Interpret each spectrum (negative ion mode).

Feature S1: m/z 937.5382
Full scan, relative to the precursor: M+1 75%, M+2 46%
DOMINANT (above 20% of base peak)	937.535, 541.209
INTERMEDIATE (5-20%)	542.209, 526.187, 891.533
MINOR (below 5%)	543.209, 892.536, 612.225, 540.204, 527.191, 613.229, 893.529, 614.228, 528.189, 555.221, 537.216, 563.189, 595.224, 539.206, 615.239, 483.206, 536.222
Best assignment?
Not annotated. Observed at 337 s. CE 20.

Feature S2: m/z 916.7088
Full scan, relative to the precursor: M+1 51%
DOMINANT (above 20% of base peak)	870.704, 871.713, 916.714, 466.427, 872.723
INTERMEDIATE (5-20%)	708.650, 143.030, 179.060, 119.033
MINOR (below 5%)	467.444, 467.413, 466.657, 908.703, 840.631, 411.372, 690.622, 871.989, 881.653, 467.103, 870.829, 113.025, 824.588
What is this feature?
Composition C51H98NO12-; not identified further. Likely class: Sphingolipids. Estimated probability 1.00. Observed at 347 s. CE 20.
Assigned peaks: 916.714 precursor | 872.723 C50H98NO10- (CO2 lost) | 870.704 C50H96NO10- (CH2O2 lost) | 708.650 C44H86NO5- | 466.427 C29H56NO3-

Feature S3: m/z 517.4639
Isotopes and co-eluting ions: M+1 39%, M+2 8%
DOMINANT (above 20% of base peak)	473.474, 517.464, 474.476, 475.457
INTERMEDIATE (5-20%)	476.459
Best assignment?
Likely formula C34H62O3 ([M-H]-, ion C34H61O3-). Likely class: Pyrans. Estimated probability 0.99. Observed at 366 s. CE 20.
Ranked candidates for C34H62O3 [M-H]-: CCCCCCCCCCCCCCCCCCCCCCCCCCCCCc1cc(O)cc(=O)o1 (in silico): 13% | CCCCCCCCCCCCCCCCCCCCCCCCCCC(C)Cc1cc(O)cc(=O)o1 (in silico): 3% | other: 84%
Assigned peaks: 517.464 precursor | 473.474 C33H61O- (CO2 lost)

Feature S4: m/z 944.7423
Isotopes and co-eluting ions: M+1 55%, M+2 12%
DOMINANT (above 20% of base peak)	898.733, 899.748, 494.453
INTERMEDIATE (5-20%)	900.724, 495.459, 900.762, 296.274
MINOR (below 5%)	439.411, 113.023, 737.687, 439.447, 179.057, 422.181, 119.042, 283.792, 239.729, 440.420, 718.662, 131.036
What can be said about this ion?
Composition C53H102NO12-; not identified further. Likely class: Sphingolipids. Estimated probability 1.00. Observed at 378 s. CE 20.
Assigned peaks: 898.733 C52H100NO10- (CH2O2 lost) | 179.057 C6H11O6- | 113.023 C5H5O3-

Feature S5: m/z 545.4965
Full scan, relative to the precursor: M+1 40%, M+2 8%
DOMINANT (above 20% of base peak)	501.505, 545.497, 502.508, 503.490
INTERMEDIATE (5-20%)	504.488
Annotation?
Likely formula C36H66O3 ([M-H]-, ion C36H65O3-). Likely class: Pyrans. Estimated probability 0.98. Observed at 399 s. CE 20.
Ranked candidates for C36H66O3 [M-H]-: CCCCCCCCCCCCCCCCCCCCCCCCCCCCCCCc1cc(O)cc(=O)o1 (in silico): 12% | other: 88%
Assigned peaks: 545.497 precursor | 501.505 C35H65O- (CO2 lost)

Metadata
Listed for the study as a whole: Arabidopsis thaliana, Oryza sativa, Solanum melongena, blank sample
Instrument: Waters XEVO-G2QTOF
Project: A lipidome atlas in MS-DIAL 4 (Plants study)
